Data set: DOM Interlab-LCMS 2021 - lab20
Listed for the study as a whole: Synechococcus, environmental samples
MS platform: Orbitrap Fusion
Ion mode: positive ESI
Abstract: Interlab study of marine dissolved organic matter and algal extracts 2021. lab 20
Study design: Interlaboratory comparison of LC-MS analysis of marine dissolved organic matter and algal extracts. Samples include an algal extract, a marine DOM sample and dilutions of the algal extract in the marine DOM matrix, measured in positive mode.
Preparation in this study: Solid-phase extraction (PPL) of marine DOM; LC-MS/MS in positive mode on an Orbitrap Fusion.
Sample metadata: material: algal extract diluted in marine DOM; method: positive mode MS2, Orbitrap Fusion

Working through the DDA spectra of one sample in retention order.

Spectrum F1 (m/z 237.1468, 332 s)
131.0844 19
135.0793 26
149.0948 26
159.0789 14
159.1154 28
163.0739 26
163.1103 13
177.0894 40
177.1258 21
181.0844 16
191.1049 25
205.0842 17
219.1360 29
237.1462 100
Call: Likely formula C14H20O3 ([M+H]+, ion C14H21O3+).
Peaks:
131.0844 C10H11+
135.0793 C9H11O+
149.0948 C10H13O+ (loss of C4H8O2)
159.0789 C11H11O+ (loss of C3H10O2)
159.1154 C12H15+ (loss of C2H6O3)
163.0739 C10H11O2+ (loss of C4H10O)
163.1103 C11H15O+ (loss of C3H6O2)
177.0894 C11H13O2+ (loss of C3H8O)
177.1258 C12H17O+ (loss of C2H4O2)
181.0844 C10H13O3+ (loss of C4H8)
191.1049 C12H15O2+ (loss of C2H6O)
219.1360 C14H19O2+ (loss of H2O)
237.1462 precursor

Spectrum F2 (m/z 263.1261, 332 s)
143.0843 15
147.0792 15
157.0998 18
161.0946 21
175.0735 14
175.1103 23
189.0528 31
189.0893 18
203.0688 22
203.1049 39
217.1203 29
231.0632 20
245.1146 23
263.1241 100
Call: The ion is C15H19O4+.
Peaks:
143.0843 C11H11+
147.0792 C10H11O+
157.0998 C12H13+
161.0946 C11H13O+
175.0735 C11H11O2+ (loss of C4H8O2)
175.1103 C12H15O+ (loss of C3H4O3)
189.0528 C11H9O3+ (loss of C4H10O)
189.0893 C12H13O2+ (loss of C3H6O2)
203.0688 C12H11O3+ (loss of C3H8O)
203.1049 C13H15O2+ (loss of C2H4O2)
217.1203 C14H17O2+ (loss of CH2O2)
245.1146 C15H17O3+ (loss of H2O)
263.1241 precursor

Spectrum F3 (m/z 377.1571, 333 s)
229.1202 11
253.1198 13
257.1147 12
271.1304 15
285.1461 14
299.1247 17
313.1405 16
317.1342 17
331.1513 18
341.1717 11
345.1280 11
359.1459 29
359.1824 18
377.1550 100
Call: The ion is C20H25O7+.
Peaks:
229.1202 C15H17O2+
253.1198 C17H17O2+
257.1147 C16H17O3+
271.1304 C17H19O3+
285.1461 C18H21O3+ (loss of C2H4O4)
299.1247 C18H19O4+ (loss of C2H6O3)
313.1405 C19H21O4+ (loss of CH2O2 + H2O)
331.1513 C19H23O5+ (loss of CH2O2)
359.1459 C20H23O6+ (loss of H2O)
377.1550 precursor

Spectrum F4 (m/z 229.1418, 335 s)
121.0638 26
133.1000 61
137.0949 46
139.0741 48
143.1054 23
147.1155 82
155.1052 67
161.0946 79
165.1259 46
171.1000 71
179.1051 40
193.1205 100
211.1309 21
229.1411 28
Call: Likely formula C12H20O4 ([M+H]+, ion C12H21O4+).
Peaks:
121.0638 C8H9O+
133.1000 C10H13+ (loss of C2H8O4)
137.0949 C9H13O+ (loss of C3H8O3)
139.0741 C8H11O2+ (loss of C4H10O2)
143.1054 C8H15O2+ (loss of C4H6O2)
147.1155 C11H15+ (loss of CH6O4)
155.1052 C9H15O2+ (loss of C3H6O2)
161.0946 C11H13O+ (loss of CH8O3)
165.1259 C11H17O+ (loss of CH2O2 + H2O)
171.1000 C9H15O3+ (loss of C3H6O)
179.1051 C11H15O2+ (loss of CH6O2)
193.1205 C12H17O2+ (loss of 2 H2O)
211.1309 C12H19O3+ (loss of H2O)
229.1411 precursor

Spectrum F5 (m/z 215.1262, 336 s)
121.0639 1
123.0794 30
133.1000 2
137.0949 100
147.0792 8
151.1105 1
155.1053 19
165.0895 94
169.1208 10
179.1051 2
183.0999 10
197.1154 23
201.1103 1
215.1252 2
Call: Likely formula C11H18O4 ([M+H]+, ion C11H19O4+).
Peaks:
123.0794 C8H11O+ (loss of C3H8O3)
137.0949 C9H13O+ (loss of C2H6O3)
147.0792 C10H11O+ (loss of CH8O3)
155.1053 C9H15O2+ (loss of C2H4O2)
165.0895 C10H13O2+ (loss of CH6O2)
169.1208 C10H17O2+ (loss of CH2O2)
183.0999 C10H15O3+ (loss of CH4O)
197.1154 C11H17O3+ (loss of H2O)
215.1252 precursor

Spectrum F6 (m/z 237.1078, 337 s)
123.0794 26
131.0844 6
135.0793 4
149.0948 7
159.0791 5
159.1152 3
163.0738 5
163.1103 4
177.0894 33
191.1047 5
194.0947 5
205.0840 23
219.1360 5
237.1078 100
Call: Likely formula C11H18O4 ([M+Na]+, ion C11H18NaO4+). This ion alone may not settle the call.
Peaks:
123.0794 C8H11O+
131.0844 C10H11+
135.0793 C9H11O+
149.0948 C10H13O+ (loss of CH5NaO3)
159.0791 C11H11O+ (loss of H7NaO3)
163.0738 C10H11O2+ (loss of CH7NaO2)
163.1103 C11H15O+ (loss of H3NaO3)
177.0894 C11H13O2+ (loss of H5NaO2)
237.1078 precursor

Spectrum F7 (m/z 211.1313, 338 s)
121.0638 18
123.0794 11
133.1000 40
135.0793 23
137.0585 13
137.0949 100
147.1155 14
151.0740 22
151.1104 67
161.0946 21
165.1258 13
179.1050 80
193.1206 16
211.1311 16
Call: The ion is C12H19O3+.
Peaks:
121.0638 C8H9O+ (loss of C4H10O2)
123.0794 C8H11O+ (loss of C4H8O2)
133.1000 C10H13+ (loss of C2H6O3)
135.0793 C9H11O+ (loss of C3H8O2)
137.0585 C8H9O2+ (loss of C4H10O)
137.0949 C9H13O+ (loss of C3H6O2)
147.1155 C11H15+ (loss of CH2O2 + H2O)
151.0740 C9H11O2+ (loss of C3H8O)
151.1104 C10H15O+ (loss of C2H4O2)
161.0946 C11H13O+ (loss of CH6O2)
165.1258 C11H17O+ (loss of CH2O2)
179.1050 C11H15O2+ (loss of CH4O)
193.1206 C12H17O2+ (loss of H2O)
211.1311 precursor

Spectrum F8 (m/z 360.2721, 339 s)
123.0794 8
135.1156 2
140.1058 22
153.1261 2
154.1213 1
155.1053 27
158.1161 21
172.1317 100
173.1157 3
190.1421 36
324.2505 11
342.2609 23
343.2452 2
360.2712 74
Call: Likely formula C19H37NO5 ([M+H]+, ion C19H38NO5+).
Peaks:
123.0794 C8H11O+
140.1058 C8H14NO+
155.1053 C9H15O2+
158.1161 C8H16NO2+
172.1317 C9H18NO2+
190.1421 C9H20NO3+
324.2505 C19H34NO3+ (loss of 2 H2O)
342.2609 C19H36NO4+ (loss of H2O)
360.2712 precursor

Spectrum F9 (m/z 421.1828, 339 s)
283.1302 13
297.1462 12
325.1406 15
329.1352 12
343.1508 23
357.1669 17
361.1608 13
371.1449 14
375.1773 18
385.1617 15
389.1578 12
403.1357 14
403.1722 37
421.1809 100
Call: The ion is C22H29O8+.
Peaks:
283.1302 C18H19O3+
297.1462 C19H21O3+
325.1406 C20H21O4+ (loss of C2H8O4)
329.1352 C19H21O5+ (loss of C3H8O3)
343.1508 C20H23O5+ (loss of C2H6O3)
357.1669 C21H25O5+ (loss of CH2O2 + H2O)
361.1608 C20H25O6+ (loss of C2H4O2)
371.1449 C21H23O6+ (loss of CH6O2)
375.1773 C21H27O6+ (loss of CH2O2)
385.1617 C22H25O6+ (loss of 2 H2O)
403.1722 C22H27O7+ (loss of H2O)
421.1809 precursor

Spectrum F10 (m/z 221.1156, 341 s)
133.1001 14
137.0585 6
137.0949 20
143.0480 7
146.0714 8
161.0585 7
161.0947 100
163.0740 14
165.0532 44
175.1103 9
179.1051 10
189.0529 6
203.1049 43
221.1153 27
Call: The ion is C13H17O3+.
Peaks:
133.1001 C10H13+ (loss of C3H4O3)
137.0585 C8H9O2+ (loss of C5H8O)
137.0949 C9H13O+ (loss of C4H4O2)
143.0480 C10H7O+ (loss of C3H10O2)
161.0585 C10H9O2+ (loss of C3H8O)
161.0947 C11H13O+ (loss of C2H4O2)
163.0740 C10H11O2+ (loss of C3H6O)
165.0532 C9H9O3+ (loss of C4H8)
175.1103 C12H15O+ (loss of CH2O2)
179.1051 C11H15O2+ (loss of C2H2O)
203.1049 C13H15O2+ (loss of H2O)
221.1153 precursor

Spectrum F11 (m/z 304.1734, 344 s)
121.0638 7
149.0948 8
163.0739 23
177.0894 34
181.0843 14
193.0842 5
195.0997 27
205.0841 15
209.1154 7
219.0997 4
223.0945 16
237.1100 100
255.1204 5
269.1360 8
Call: Likely formula C14H22O6 ([M+NH4]+, ion C14H26NO6+).
Peaks:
121.0638 C8H9O+
149.0948 C10H13O+
163.0739 C10H11O2+
177.0894 C11H13O2+
193.0842 C11H13O3+
195.0997 C11H15O3+
205.0841 C12H13O3+ (loss of C2H13NO3)
209.1154 C12H17O3+ (loss of C2H9NO3)
219.0997 C13H15O3+ (loss of CH11NO3)
223.0945 C12H15O4+ (loss of C2H11NO2)
237.1100 C13H17O4+ (loss of CH9NO2)
255.1204 C13H19O5+ (loss of CH7NO)
269.1360 C14H21O5+ (loss of H2O + NH3)

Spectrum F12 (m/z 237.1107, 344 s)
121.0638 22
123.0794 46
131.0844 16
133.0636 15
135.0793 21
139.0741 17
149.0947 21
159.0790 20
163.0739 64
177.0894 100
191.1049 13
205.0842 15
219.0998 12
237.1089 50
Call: The ion is C13H17O4+. Co-elutes with F11, which gives this ion as a fragment: possibly formed in the source.
Peaks:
121.0638 C8H9O+
123.0794 C8H11O+
131.0844 C10H11+
133.0636 C9H9O+
135.0793 C9H11O+
139.0741 C8H11O2+ (loss of C5H6O2)
149.0947 C10H13O+ (loss of C3H4O3)
159.0790 C11H11O+ (loss of C2H6O3)
163.0739 C10H11O2+ (loss of C3H6O2)
177.0894 C11H13O2+ (loss of C2H4O2)
191.1049 C12H15O2+ (loss of CH2O2)
205.0842 C12H13O3+ (loss of CH4O)
219.0998 C13H15O3+ (loss of H2O)
237.1089 precursor

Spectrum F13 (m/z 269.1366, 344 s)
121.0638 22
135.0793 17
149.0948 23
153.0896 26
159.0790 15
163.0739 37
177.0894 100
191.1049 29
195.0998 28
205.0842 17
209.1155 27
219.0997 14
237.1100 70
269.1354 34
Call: The ion is C14H21O5+.
Peaks:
121.0638 C8H9O+
135.0793 C9H11O+
149.0948 C10H13O+
153.0896 C9H13O2+
159.0790 C11H11O+
163.0739 C10H11O2+
177.0894 C11H13O2+ (loss of C3H8O3)
191.1049 C12H15O2+ (loss of C2H6O3)
195.0998 C11H15O3+ (loss of C3H6O2)
205.0842 C12H13O3+ (loss of C2H8O2)
209.1155 C12H17O3+ (loss of C2H4O2)
219.0997 C13H15O3+ (loss of CH6O2)
237.1100 C13H17O4+ (loss of CH4O)
269.1354 precursor

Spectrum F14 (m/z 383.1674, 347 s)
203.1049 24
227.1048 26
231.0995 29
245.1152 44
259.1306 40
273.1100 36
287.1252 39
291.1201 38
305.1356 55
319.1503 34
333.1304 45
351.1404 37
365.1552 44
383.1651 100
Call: Likely formula C19H26O8 ([M+H]+, ion C19H27O8+).
Peaks:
203.1049 C13H15O2+
231.0995 C14H15O3+
245.1152 C15H17O3+
259.1306 C16H19O3+
273.1100 C16H17O4+
287.1252 C17H19O4+ (loss of C2H8O4)
291.1201 C16H19O5+ (loss of C3H8O3)
305.1356 C17H21O5+ (loss of C2H6O3)
319.1503 C18H23O5+ (loss of CH2O2 + H2O)
333.1304 C18H21O6+ (loss of CH6O2)
351.1404 C18H23O7+ (loss of CH4O)
365.1552 C19H25O7+ (loss of H2O)
383.1651 precursor

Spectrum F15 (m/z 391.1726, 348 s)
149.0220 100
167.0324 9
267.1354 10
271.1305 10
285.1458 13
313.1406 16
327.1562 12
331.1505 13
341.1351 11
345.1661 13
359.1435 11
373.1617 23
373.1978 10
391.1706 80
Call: The ion is C21H27O7+.
Peaks:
149.0220 C8H5O3+
167.0324 C8H7O4+
267.1354 C18H19O2+
271.1305 C17H19O3+
285.1458 C18H21O3+
313.1406 C19H21O4+ (loss of C2H6O3)
327.1562 C20H23O4+ (loss of CH2O2 + H2O)
331.1505 C19H23O5+ (loss of C2H4O2)
341.1351 C20H21O5+ (loss of CH6O2)
345.1661 C20H25O5+ (loss of CH2O2)
373.1617 C21H25O6+ (loss of H2O)
391.1706 precursor

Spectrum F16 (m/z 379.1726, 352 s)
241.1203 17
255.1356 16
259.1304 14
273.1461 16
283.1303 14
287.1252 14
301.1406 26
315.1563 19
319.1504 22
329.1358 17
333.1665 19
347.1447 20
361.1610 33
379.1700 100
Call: The ion is C20H27O7+.
Peaks:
241.1203 C16H17O2+
255.1356 C17H19O2+
259.1304 C16H19O3+
273.1461 C17H21O3+
283.1303 C18H19O3+ (loss of C2H8O4)
287.1252 C17H19O4+ (loss of C3H8O3)
301.1406 C18H21O4+ (loss of C2H6O3)
315.1563 C19H23O4+ (loss of CH2O2 + H2O)
319.1504 C18H23O5+ (loss of C2H4O2)
329.1358 C19H21O5+ (loss of CH6O2)
333.1665 C19H25O5+ (loss of CH2O2)
347.1447 C19H23O6+ (loss of CH4O)
361.1610 C20H25O6+ (loss of H2O)
379.1700 precursor

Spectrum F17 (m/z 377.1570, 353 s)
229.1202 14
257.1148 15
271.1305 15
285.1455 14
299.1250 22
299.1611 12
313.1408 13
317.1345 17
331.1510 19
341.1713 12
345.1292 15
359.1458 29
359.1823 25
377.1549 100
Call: The ion is C20H25O7+.
Peaks:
229.1202 C15H17O2+
257.1148 C16H17O3+
271.1305 C17H19O3+
285.1455 C18H21O3+ (loss of C2H4O4)
299.1250 C18H19O4+ (loss of C2H6O3)
299.1611 C19H23O3+ (loss of CH2O4)
313.1408 C19H21O4+ (loss of CH2O2 + H2O)
317.1345 C18H21O5+ (loss of C2H4O2)
331.1510 C19H23O5+ (loss of CH2O2)
345.1292 C19H21O6+ (loss of CH4O)
359.1458 C20H23O6+ (loss of H2O)
377.1549 precursor

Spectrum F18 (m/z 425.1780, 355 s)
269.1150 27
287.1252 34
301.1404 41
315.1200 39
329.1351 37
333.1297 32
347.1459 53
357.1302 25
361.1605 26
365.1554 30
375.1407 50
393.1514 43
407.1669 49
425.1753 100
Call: Likely formula C21H28O9 ([M+H]+, ion C21H29O9+).
Peaks:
287.1252 C17H19O4+
301.1404 C18H21O4+
315.1200 C18H19O5+
329.1351 C19H21O5+ (loss of C2H8O4)
333.1297 C18H21O6+ (loss of C3H8O3)
347.1459 C19H23O6+ (loss of C2H6O3)
357.1302 C20H21O6+ (loss of CH8O3)
361.1605 C20H25O6+ (loss of CH2O2 + H2O)
365.1554 C19H25O7+ (loss of C2H4O2)
375.1407 C20H23O7+ (loss of CH6O2)
393.1514 C20H25O8+ (loss of CH4O)
407.1669 C21H27O8+ (loss of H2O)
425.1753 precursor

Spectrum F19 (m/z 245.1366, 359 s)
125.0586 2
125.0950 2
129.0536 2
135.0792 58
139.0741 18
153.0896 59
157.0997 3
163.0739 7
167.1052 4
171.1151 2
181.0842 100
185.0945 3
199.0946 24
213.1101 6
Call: Likely formula C12H20O5 ([M+H]+, ion C12H21O5+).
Peaks:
135.0792 C9H11O+
139.0741 C8H11O2+
153.0896 C9H13O2+ (loss of C3H8O3)
163.0739 C10H11O2+ (loss of C2H10O3)
167.1052 C10H15O2+ (loss of C2H6O3)
181.0842 C10H13O3+ (loss of C2H8O2)
199.0946 C10H15O4+ (loss of C2H6O)
213.1101 C11H17O4+ (loss of CH4O)

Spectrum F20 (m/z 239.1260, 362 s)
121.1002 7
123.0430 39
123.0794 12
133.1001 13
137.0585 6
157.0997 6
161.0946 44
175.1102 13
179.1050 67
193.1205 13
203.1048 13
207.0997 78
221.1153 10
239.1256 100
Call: The ion is C13H19O4+.
Peaks:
121.1002 C9H13+
123.0430 C7H7O2+
123.0794 C8H11O+
133.1001 C10H13+
137.0585 C8H9O2+
157.0997 C12H13+ (loss of CH6O4)
161.0946 C11H13O+ (loss of C2H6O3)
175.1102 C12H15O+ (loss of CH2O2 + H2O)
179.1050 C11H15O2+ (loss of C2H4O2)
193.1205 C12H17O2+ (loss of CH2O2)
203.1048 C13H15O2+ (loss of 2 H2O)
207.0997 C12H15O3+ (loss of CH4O)
221.1153 C13H17O3+ (loss of H2O)
239.1256 precursor
